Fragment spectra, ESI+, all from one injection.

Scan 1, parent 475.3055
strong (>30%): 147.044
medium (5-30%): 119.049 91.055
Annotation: Ion formula C28H43O6+; adduct and structure open. Class: Cinnamic acids and derivatives. Confidence 1.00. Energy setting: 27.5.
Fragment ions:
- 91.055 = C7H7+
- 119.049 = C8H7O+
- 147.044 = C9H7O2+

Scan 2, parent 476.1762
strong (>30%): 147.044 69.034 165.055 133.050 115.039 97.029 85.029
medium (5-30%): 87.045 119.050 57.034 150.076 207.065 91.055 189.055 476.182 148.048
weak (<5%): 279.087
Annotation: Likely formula C20H26O12 ([M+NH4]+, ion C20H30NO12+). Confidence 0.99. Energy setting: 27.5.
Fragment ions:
- 57.034 = C3H5O+
- 69.034 = C4H5O+
- 85.029 = C4H5O2+
- 87.045 = C4H7O2+
- 91.055 = C7H7+
- 97.029 = C5H5O2+
- 115.039 = C5H7O3+
- 119.050 = C8H7O+
- 133.050 = C5H9O4+
- 147.044 = C9H7O2+
- 150.076 = C5H12NO4+
- 165.055 = C9H9O3+
- 189.055 = C11H9O3+
- 207.065 = C11H11O4+
- 279.087 = C14H15O6+ (C6H15NO6 lost)
- 476.182 = precursor
Structure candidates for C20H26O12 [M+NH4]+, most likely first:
- p-Coumaric acid 4-[apiosyl-(1->2)-glucoside], O=C(O)C=Cc1ccc(OC2OC(CO)C(O)C(O)C2OC2OCC(O)(CO)C2O)cc1, p=12%
- O=C(O)C=Cc1ccc(OC2OC(COC3OCC(O)(CO)C3O)C(O)C(O)C2O)cc1 (in silico), p=6%
- O=C(C=Cc1ccc(O)cc1)OC1OC(COC2OCC(O)(CO)C2O)C(O)C(O)C1O (in silico), p=3%
- O=C(O)C=Cc1ccccc1OC1OC(COC2OCC(O)(CO)C2O)C(O)C(O)C1O (in silico), p=3%
- other, p=76%

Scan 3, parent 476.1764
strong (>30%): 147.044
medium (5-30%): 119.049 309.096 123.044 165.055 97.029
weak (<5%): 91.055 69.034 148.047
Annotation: Likely formula C20H26O12 ([M+NH4]+, ion C20H30NO12+). Class: Cinnamic acids and derivatives. Confidence 0.98. Energy setting: 27.5.
Fragment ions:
- 69.034 = C4H5O+
- 91.055 = C7H7+
- 97.029 = C5H5O2+
- 119.049 = C8H7O+
- 123.044 = C7H7O2+
- 147.044 = C9H7O2+
- 165.055 = C9H9O3+
Structure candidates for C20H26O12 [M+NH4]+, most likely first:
- O=C(C=Cc1ccc(O)cc1)OCC1(O)COC(OCC2OC(O)C(O)C(O)C2O)C1O (in silico), p=10%
- O=C(O)CC(OC1OC(COC(=O)C=Cc2ccc(O)cc2)C(O)C(O)C1O)C(O)CO, p=7%
- other, p=83%

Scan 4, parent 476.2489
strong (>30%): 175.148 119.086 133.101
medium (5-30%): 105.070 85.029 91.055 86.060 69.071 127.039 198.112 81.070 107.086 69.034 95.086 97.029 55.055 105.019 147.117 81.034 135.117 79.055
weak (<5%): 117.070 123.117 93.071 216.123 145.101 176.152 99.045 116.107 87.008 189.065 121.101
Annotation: Likely formula C22H34O10 ([M+NH4]+, ion C22H38NO10+). Class: Prenol lipids. Confidence 0.95. Energy setting: 27.5.
Fragment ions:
- 55.055 = C4H7+
- 69.034 = C4H5O+
- 69.071 = C5H9+
- 79.055 = C6H7+
- 81.034 = C5H5O+
- 81.070 = C6H9+
- 85.029 = C4H5O2+
- 87.008 = C3H3O3+
- 91.055 = C7H7+
- 93.071 = C7H9+
- 95.086 = C7H11+
- 97.029 = C5H5O2+
- 99.045 = C5H7O2+
- 105.019 = C3H5O4+
- 105.070 = C8H9+
- 107.086 = C8H11+
- 117.070 = C9H9+
- 119.086 = C9H11+
- 121.101 = C9H13+
- 123.117 = C9H15+
- 127.039 = C6H7O3+
- 133.101 = C10H13+
- 135.117 = C10H15+
- 145.101 = C11H13+
- 147.117 = C11H15+
- 175.148 = C13H19+
- 198.112 = C10H16NO3+
- 216.123 = C10H18NO4+

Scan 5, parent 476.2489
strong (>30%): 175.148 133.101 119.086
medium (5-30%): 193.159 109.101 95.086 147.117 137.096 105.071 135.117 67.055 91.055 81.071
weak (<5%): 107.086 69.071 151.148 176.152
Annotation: Likely formula C22H34O10 ([M+NH4]+, ion C22H38NO10+). Confidence 0.94. Energy setting: 27.5.
Fragment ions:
- 67.055 = C5H7+
- 69.071 = C5H9+
- 81.071 = C6H9+
- 91.055 = C7H7+
- 95.086 = C7H11+
- 105.071 = C8H9+
- 107.086 = C8H11+
- 109.101 = C8H13+
- 119.086 = C9H11+
- 133.101 = C10H13+
- 135.117 = C10H15+
- 137.096 = C9H13O+
- 147.117 = C11H15+
- 151.148 = C11H19+
- 175.148 = C13H19+
- 193.159 = C13H21O+
Structure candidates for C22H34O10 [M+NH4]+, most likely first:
- CC1=CC(=O)CC(C)(C)C1CCC(C)OC1OC(COC(=O)CC(=O)O)C(O)C(O)C1O, p=26%
- other, p=74%

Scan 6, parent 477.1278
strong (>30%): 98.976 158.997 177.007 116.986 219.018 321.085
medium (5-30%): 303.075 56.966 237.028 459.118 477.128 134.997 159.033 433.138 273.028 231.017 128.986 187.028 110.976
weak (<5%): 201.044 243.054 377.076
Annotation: Unknown. Energy setting: 27.5.

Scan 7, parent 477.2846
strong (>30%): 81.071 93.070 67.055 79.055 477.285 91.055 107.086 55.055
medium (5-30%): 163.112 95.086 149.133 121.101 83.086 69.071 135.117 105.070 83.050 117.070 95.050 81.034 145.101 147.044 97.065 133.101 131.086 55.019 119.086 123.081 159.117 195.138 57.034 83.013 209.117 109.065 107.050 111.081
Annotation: Ion formula C27H41O7+; adduct and structure open. Confidence 0.96. Energy setting: 27.5.
Fragment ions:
- 55.019 = C3H3O+
- 55.055 = C4H7+
- 57.034 = C3H5O+
- 67.055 = C5H7+
- 69.071 = C5H9+
- 79.055 = C6H7+
- 81.034 = C5H5O+
- 81.071 = C6H9+
- 83.013 = C4H3O2+
- 83.050 = C5H7O+
- 83.086 = C6H11+
- 91.055 = C7H7+
- 93.070 = C7H9+
- 95.050 = C6H7O+
- 95.086 = C7H11+
- 97.065 = C6H9O+
- 105.070 = C8H9+
- 107.050 = C7H7O+
- 107.086 = C8H11+
- 109.065 = C7H9O+
- 111.081 = C7H11O+
- 117.070 = C9H9+
- 119.086 = C9H11+
- 121.101 = C9H13+
- 123.081 = C8H11O+
- 131.086 = C10H11+
- 133.101 = C10H13+
- 135.117 = C10H15+
- 145.101 = C11H13+
- 147.044 = C9H7O2+
- 149.133 = C11H17+
- 159.117 = C12H15+
- 163.112 = C11H15O+
- 195.138 = C12H19O2+
- 209.117 = C12H17O3+
- 477.285 = precursor

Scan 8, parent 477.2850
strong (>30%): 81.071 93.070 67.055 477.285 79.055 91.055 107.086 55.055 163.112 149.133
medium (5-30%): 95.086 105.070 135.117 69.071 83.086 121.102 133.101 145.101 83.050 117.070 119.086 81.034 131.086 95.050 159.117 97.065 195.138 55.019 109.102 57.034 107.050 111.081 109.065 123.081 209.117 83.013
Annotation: Ion formula C27H41O7+; adduct and structure open. Confidence 0.97. Energy setting: 27.5.
Fragment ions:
- 55.019 = C3H3O+
- 55.055 = C4H7+
- 57.034 = C3H5O+
- 67.055 = C5H7+
- 69.071 = C5H9+
- 79.055 = C6H7+
- 81.034 = C5H5O+
- 81.071 = C6H9+
- 83.013 = C4H3O2+
- 83.050 = C5H7O+
- 83.086 = C6H11+
- 91.055 = C7H7+
- 93.070 = C7H9+
- 95.050 = C6H7O+
- 95.086 = C7H11+
- 97.065 = C6H9O+
- 105.070 = C8H9+
- 107.050 = C7H7O+
- 107.086 = C8H11+
- 109.065 = C7H9O+
- 109.102 = C8H13+
- 111.081 = C7H11O+
- 117.070 = C9H9+
- 119.086 = C9H11+
- 121.102 = C9H13+
- 123.081 = C8H11O+
- 131.086 = C10H11+
- 133.101 = C10H13+
- 135.117 = C10H15+
- 145.101 = C11H13+
- 149.133 = C11H17+
- 159.117 = C12H15+
- 163.112 = C11H15O+
- 195.138 = C12H19O2+
- 209.117 = C12H17O3+
- 477.285 = precursor

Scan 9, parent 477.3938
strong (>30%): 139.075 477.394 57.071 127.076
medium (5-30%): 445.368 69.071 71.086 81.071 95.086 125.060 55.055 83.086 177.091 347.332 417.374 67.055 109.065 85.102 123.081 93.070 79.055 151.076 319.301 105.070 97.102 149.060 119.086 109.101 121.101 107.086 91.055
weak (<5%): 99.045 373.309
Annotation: Ion formula C30H53O4+; adduct and structure open. Confidence 0.98. Energy setting: 27.5.
Fragment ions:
- 55.055 = C4H7+
- 57.071 = C4H9+
- 67.055 = C5H7+
- 69.071 = C5H9+
- 71.086 = C5H11+
- 79.055 = C6H7+
- 81.071 = C6H9+
- 83.086 = C6H11+
- 85.102 = C6H13+
- 91.055 = C7H7+
- 93.070 = C7H9+
- 95.086 = C7H11+
- 97.102 = C7H13+
- 99.045 = C5H7O2+
- 105.070 = C8H9+
- 107.086 = C8H11+
- 109.065 = C7H9O+
- 109.101 = C8H13+
- 119.086 = C9H11+
- 121.101 = C9H13+
- 123.081 = C8H11O+
- 125.060 = C7H9O2+
- 127.076 = C7H11O2+
- 139.075 = C8H11O2+
- 149.060 = C9H9O2+
- 151.076 = C9H11O2+
- 177.091 = C11H13O2+
- 319.301 = C22H39O+ (C8H14O3 lost)
- 347.332 = C24H43O+ (C6H10O3 lost)
- 417.374 = C28H49O2+ (C2H4O2 lost)
- 445.368 = C29H49O3+ (CH4O lost)
- 477.394 = precursor

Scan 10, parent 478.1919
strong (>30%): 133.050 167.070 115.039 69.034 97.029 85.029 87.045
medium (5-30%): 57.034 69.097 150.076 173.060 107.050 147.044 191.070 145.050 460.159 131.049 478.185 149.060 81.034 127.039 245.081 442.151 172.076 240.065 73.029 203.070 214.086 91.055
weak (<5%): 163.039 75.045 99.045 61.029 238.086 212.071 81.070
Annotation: Level 3: related to the [M+NH4]+ ion of Darendoside A, OCC1OC(OCCc2ccc(O)cc2)C(OC2OCC(O)(CO)C2O)C(O)C1O, with +CO (+27.9949 Da). Likely C20H28O12, observed as [M+NH4]+. The link is tentative. Energy setting: 27.5.
Fragment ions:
- 57.034 = C3H5O+
- 61.029 = C2H5O2+
- 69.034 = C4H5O+
- 73.029 = C3H5O2+
- 81.034 = C5H5O+
- 85.029 = C4H5O2+
- 87.045 = C4H7O2+
- 91.055 = C7H7+
- 97.029 = C5H5O2+
- 99.045 = C5H7O2+
- 115.039 = C5H7O3+
- 127.039 = C6H7O3+
- 133.050 = C5H9O4+
- 145.050 = C6H9O4+
- 149.060 = C9H9O2+
- 150.076 = C5H12NO4+
- 173.060 = C11H9O2+
- 191.070 = C11H11O3+
- 203.070 = C12H11O3+
- 245.081 = C14H13O4+

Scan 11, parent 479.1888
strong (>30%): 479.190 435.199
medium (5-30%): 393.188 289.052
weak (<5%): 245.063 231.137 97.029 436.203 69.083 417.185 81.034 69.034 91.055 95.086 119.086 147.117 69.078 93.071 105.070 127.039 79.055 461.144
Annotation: Likely formula C22H32O10 ([M+Na]+, ion C22H32NaO10+). Confidence 0.95. Energy setting: 27.5.
Fragment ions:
- 69.034 = C4H5O+
- 79.055 = C6H7+
- 81.034 = C5H5O+
- 91.055 = C7H7+
- 93.071 = C7H9+
- 95.086 = C7H11+
- 97.029 = C5H5O2+
- 105.070 = C8H9+
- 119.086 = C9H11+
- 127.039 = C6H7O3+
- 147.117 = C11H15+
- 231.137 = C13H20NaO2+
- 245.063 = C8H14NaO7+
- 393.188 = C19H30NaO7+ (C3H2O3 lost)
- 435.199 = C21H32NaO8+ (CO2 lost)
- 479.190 = precursor
Structure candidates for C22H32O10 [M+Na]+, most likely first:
- CC1=CC(=O)CC(C)(C)C1C=CC(C)OC1OC(COC(=O)CC(=O)O)C(O)C(O)C1O (in silico), p=10%
- other, p=90%

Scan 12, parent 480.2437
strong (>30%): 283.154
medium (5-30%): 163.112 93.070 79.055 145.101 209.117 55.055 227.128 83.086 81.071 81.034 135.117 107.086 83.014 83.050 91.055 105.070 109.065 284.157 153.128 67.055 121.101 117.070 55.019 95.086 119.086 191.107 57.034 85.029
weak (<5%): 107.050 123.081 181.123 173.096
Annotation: Likely formula C21H34O11 ([M+NH4]+, ion C21H38NO11+). Confidence 0.95. Energy setting: 27.5.
Fragment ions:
- 55.019 = C3H3O+
- 55.055 = C4H7+
- 57.034 = C3H5O+
- 67.055 = C5H7+
- 79.055 = C6H7+
- 81.034 = C5H5O+
- 81.071 = C6H9+
- 83.014 = C4H3O2+
- 83.050 = C5H7O+
- 83.086 = C6H11+
- 85.029 = C4H5O2+
- 91.055 = C7H7+
- 93.070 = C7H9+
- 95.086 = C7H11+
- 105.070 = C8H9+
- 107.050 = C7H7O+
- 107.086 = C8H11+
- 109.065 = C7H9O+
- 117.070 = C9H9+
- 119.086 = C9H11+
- 121.101 = C9H13+
- 123.081 = C8H11O+
- 135.117 = C10H15+
- 145.101 = C11H13+
- 153.128 = C10H17O+
- 163.112 = C11H15O+
- 173.096 = C12H13O+
- 181.123 = C11H17O2+
- 191.107 = C12H15O2+
- 209.117 = C12H17O3+
- 227.128 = C12H19O4+
- 283.154 = C15H23O5+ (C6H15NO6 lost)

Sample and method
Species named by the depositors: Lygodium japonicum
MS platform: Q Exactive
Study: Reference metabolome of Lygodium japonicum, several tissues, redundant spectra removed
